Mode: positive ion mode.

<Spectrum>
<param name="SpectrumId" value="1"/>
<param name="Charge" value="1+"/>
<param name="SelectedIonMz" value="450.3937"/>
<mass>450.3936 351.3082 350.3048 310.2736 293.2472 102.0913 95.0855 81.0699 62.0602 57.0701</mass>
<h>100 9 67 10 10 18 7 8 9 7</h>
<label>"precursor" "" "C22H40NO2+" "C19H36NO2+" "C19H33O2+" "C5H12NO+" "C7H11+" "C6H9+" "C2H8NO+" "C4H9+"</label>
</Spectrum>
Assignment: Best ion formula, uncertain: C28H52NO3+. (p = 0.83). RT = 6.9 min

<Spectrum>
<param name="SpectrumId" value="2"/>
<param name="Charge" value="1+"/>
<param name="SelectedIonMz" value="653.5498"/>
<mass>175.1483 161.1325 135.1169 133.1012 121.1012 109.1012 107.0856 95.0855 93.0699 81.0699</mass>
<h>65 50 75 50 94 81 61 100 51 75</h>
<label>"C13H19+" "C12H17+" "C10H15+" "C10H13+" "" "C8H13+" "C8H11+" "C7H11+" "C7H9+" "C6H9+"</label>
</Spectrum>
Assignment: Precursor ion composition C43H73O4+; no structure assigned. RT = 6.7 min

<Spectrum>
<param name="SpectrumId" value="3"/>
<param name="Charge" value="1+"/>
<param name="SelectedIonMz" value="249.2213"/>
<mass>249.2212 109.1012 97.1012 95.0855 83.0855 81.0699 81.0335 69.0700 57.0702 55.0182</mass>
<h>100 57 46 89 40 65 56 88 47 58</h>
<label>"precursor" "C8H13+" "C7H13+" "C7H11+" "C6H11+" "C6H9+" "C5H5O+" "C5H9+" "C4H9+" "C3H3O+"</label>
</Spectrum>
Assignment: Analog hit: FA 18:1 | [M+H-H2O]+ | delta -16.0313 | -CH4. Ion formula C17H29O+. The formula is firmer than the structure. RT = 6.8 min

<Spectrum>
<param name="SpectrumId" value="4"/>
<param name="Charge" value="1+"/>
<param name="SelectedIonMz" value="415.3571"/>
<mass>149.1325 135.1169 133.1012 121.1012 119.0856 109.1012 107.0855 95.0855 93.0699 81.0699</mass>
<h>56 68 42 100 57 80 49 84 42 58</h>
<label>"C11H17+" "C10H15+" "C10H13+" "" "C9H11+" "C8H13+" "C8H11+" "C7H11+" "C7H9+" "C6H9+"</label>
</Spectrum>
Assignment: The ion is C28H47O2+. (p = 1.00). RT = 6.8 min

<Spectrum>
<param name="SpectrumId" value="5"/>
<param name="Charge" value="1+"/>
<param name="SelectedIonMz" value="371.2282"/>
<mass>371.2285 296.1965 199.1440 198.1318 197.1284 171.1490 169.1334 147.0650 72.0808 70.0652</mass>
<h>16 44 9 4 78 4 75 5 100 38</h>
<label>"precursor" "C15H26N3O3+ (loss of C2H5NO2)" "C10H19N2O2+" "" "C10H17N2O2+" "C9H19N2O+" "C9H17N2O+" "C6H11O4+" "C4H10N+" "C4H8N+"</label>
</Spectrum>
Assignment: Ion C17H31N4O5+, likely [M+H]+ of C17H30N4O5; structure open. Class: Polypeptides. (p = 1.00). RT = 7.5 min.
Possible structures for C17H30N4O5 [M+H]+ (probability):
CC(C)C(NC(=O)C1CCCN1)C(=O)NC(C(=O)NCC(=O)O)C(C)C (in silico) (0.22)
other (0.78)

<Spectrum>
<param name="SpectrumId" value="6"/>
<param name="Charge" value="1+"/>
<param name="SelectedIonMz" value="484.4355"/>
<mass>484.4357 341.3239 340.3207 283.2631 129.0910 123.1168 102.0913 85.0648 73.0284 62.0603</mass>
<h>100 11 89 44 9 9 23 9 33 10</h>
<label>"precursor" "" "C21H42NO2+" "C18H35O2+" "C7H13O2+" "C9H15+" "C5H12NO+" "C5H9O+" "C3H5O2+" "C2H8NO+"</label>
</Spectrum>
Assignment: Best ion formula, uncertain: C29H58NO4+. (p = 0.88). RT = 7.3 min

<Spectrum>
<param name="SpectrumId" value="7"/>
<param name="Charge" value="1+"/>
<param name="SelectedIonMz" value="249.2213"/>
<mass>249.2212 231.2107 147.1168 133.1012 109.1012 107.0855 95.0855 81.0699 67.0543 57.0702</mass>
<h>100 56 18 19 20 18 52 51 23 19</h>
<label>"precursor" "C17H27+ (loss of H2O)" "C11H15+" "C10H13+" "C8H13+" "C8H11+" "C7H11+" "C6H9+" "C5H7+" "C4H9+"</label>
</Spectrum>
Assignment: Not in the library, but it fragments like b-Caryophyllene oxide (C=C1CCC2OC2(C)CCC2C1CC2(C)C) offset by +28.0313 = +C2H4. Likely C17H28O, observed as [M+H]+. The scaffold is a hypothesis. RT = 7.3 min

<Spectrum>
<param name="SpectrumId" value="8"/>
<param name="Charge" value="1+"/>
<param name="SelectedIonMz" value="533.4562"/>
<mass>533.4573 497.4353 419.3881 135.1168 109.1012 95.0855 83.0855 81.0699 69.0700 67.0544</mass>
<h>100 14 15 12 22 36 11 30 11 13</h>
<label>"precursor" "C34H57O2+ (loss of 2 H2O)" "C28H51O2+" "C10H15+" "C8H13+" "C7H11+" "C6H11+" "C6H9+" "C5H9+" "C5H7+"</label>
</Spectrum>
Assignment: The ion is C34H61O4+. (p = 0.95). RT = 7.9 min

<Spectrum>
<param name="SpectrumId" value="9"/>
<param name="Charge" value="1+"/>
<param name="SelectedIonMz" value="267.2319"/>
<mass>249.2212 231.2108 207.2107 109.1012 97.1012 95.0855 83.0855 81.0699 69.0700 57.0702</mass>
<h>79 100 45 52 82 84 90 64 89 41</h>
<label>"C17H29O+ (loss of H2O)" "C17H27+ (loss of 2 H2O)" "C15H27+ (loss of C2H4O2)" "C8H13+" "C7H13+" "C7H11+" "C6H11+" "C6H9+" "C5H9+" "C4H9+"</label>
</Spectrum>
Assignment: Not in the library, but it fragments like FA 18:2 offset by -14.0157 = -CH2. Ion C17H31O2+, neutral C17H30O2. Reads as one CH2 fewer (demethylated form or lower homolog). RT = 7.9 min

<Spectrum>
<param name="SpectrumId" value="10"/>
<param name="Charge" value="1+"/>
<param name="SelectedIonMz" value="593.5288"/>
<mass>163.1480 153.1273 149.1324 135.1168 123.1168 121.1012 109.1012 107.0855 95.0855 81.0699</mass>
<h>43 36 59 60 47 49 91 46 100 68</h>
<label>"C12H19+" "C10H17O+" "C11H17+" "C10H15+" "C9H15+" "" "C8H13+" "C8H11+" "C7H11+" "C6H9+"</label>
</Spectrum>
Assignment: Best ion formula, uncertain: C41H69O2+. (p = 0.53). RT = 7.3 min

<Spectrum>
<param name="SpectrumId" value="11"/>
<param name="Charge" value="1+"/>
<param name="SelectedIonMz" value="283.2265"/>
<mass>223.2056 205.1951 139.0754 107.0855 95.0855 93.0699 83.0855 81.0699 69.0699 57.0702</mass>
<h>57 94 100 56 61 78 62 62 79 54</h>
<label>"C15H27O+ (loss of C2H4O2)" "" "C8H11O2+" "C8H11+" "C7H11+" "C7H9+" "C6H11+" "C6H9+" "C5H9+" "C4H9+"</label>
</Spectrum>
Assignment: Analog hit: 16-hydroxypalmitic acid | O=C(O)CCCCCCCCCCCCCCCO | [M+H-H2O]+ | delta +27.9949 | +CO. Ion formula C17H31O3+. The scaffold is a hypothesis. RT = 7.0 min

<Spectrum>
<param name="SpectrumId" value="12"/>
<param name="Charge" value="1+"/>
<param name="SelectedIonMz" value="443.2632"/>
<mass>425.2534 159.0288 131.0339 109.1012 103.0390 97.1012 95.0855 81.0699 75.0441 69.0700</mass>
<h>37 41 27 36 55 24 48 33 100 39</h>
<label>"C23H37O7+ (loss of H2O)" "C6H7O5+" "C5H7O4+" "C8H13+" "C4H7O3+" "C7H13+" "C7H11+" "C6H9+" "C3H7O2+" "C5H9+"</label>
</Spectrum>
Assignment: Best ion formula, uncertain: C23H39O8+. (p = 0.81). RT = 7.1 min

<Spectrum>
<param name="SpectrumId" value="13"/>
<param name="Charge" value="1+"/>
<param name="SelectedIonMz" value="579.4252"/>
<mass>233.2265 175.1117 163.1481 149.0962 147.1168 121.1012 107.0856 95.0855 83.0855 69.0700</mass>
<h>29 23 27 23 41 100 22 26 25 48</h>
<label>"C17H29+" "C12H15O+" "C12H19+" "C10H13O+" "C11H15+" "" "C8H11+" "C7H11+" "C6H11+" "C5H9+"</label>
</Spectrum>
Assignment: Ion C34H59O7+, likely [M+H]+ of C34H58O7; structure open. (p = 0.75). RT = 6.7 min

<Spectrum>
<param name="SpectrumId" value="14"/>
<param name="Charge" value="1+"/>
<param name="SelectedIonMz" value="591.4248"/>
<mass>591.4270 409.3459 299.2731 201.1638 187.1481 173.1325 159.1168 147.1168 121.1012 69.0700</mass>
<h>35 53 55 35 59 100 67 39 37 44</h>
<label>"precursor" "C29H45O+" "C22H35+" "C15H21+" "C14H19+" "C13H17+" "C12H15+" "C11H15+" "" "C5H9+"</label>
</Spectrum>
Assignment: The ion is C35H59O7+. Class: Steroids and steroid derivatives. (p = 0.95). RT = 6.6 min

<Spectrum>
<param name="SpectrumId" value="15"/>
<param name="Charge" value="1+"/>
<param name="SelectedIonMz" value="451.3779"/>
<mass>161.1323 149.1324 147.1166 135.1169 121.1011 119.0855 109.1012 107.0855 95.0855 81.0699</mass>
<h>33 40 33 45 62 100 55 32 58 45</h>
<label>"C12H17+" "C11H17+" "C11H15+" "C10H15+" "" "C9H11+" "C8H13+" "C8H11+" "C7H11+" "C6H9+"</label>
</Spectrum>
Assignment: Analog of Panaxatriol (CC1(C)CCCC(C)(C2CCC3(C)C2C(O)CC2C4(C)CCC(O)C(C)(C)C4C(O)CC23C)O1); mass difference -26.0157, -C2H2. So [M+H]+ of C28H50O4. The scaffold is a hypothesis. RT = 6.8 min

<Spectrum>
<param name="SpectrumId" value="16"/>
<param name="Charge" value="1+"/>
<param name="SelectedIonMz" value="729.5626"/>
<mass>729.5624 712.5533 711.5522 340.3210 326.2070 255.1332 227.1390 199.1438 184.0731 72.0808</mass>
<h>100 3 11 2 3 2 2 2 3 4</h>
<label>"precursor" "" "C40H75N2O8+ (loss of H2O)" "C21H42NO2+" "" "C12H19N2O4+" "C11H19N2O3+" "C10H19N2O2+" "C9H12O4+•" "C4H10N+"</label>
</Spectrum>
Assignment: Best formula C40H76N2O9 as [M+H]+; not identified further. RT = 7.5 min

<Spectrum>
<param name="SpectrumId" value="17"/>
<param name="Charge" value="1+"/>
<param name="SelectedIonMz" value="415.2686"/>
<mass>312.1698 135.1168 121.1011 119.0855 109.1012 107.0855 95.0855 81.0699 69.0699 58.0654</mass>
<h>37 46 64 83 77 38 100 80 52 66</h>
<label>"" "C10H15+" "" "C9H11+" "C8H13+" "C8H11+" "C7H11+" "C6H9+" "C5H9+" ""</label>
</Spectrum>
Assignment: The ion is C22H39O7+. (p = 1.00). RT = 7.0 min

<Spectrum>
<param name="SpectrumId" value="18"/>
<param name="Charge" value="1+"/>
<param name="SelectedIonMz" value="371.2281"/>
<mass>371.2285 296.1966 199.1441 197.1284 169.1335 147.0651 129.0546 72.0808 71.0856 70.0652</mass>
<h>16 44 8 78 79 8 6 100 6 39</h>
<label>"precursor" "C15H26N3O3+ (loss of C2H5NO2)" "C10H19N2O2+" "C10H17N2O2+" "C9H17N2O+" "C6H11O4+" "C6H9O3+" "C4H10N+" "C5H11+" "C4H8N+"</label>
</Spectrum>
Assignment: Ion C17H31N4O5+, likely [M+H]+ of C17H30N4O5; structure open. Class: Polypeptides. (p = 0.99). RT = 7.1 min.
Possible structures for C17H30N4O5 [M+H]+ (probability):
CC(C)C(NC(=O)C1CCCN1)C(=O)NC(C(=O)NCC(=O)O)C(C)C (in silico) (0.22)
other (0.78)

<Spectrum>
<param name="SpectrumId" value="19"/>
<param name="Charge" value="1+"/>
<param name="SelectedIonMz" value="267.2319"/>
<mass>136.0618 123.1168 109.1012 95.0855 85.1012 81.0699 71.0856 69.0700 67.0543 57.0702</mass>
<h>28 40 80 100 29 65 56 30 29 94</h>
<label>"" "C9H15+" "C8H13+" "C7H11+" "C6H13+" "C6H9+" "C5H11+" "C5H9+" "C5H7+" "C4H9+"</label>
</Spectrum>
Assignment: The ion is C17H31O2+. (p = 0.98). RT = 6.8 min

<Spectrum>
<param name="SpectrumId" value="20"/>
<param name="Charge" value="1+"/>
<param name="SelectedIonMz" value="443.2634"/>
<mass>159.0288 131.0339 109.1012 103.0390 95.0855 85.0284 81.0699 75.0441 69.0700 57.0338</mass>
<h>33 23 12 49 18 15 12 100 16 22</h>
<label>"C6H7O5+" "C5H7O4+" "C8H13+" "C4H7O3+" "C7H11+" "C4H5O2+" "C6H9+" "C3H7O2+" "C5H9+" "C3H5O+"</label>
</Spectrum>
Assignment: Best ion formula, uncertain: C23H39O8+. (p = 0.81). RT = 6.8 min

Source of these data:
Species: Alternaria
Acquired on: Q Exactive
Time: 3 weeks
Extract: ethyl acetate
Method: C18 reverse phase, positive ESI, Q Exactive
Material: fungal culture extract
Dataset: Chemical and Genetic Fungal Diversity
Keywords: LCMS, ALTERNARIA
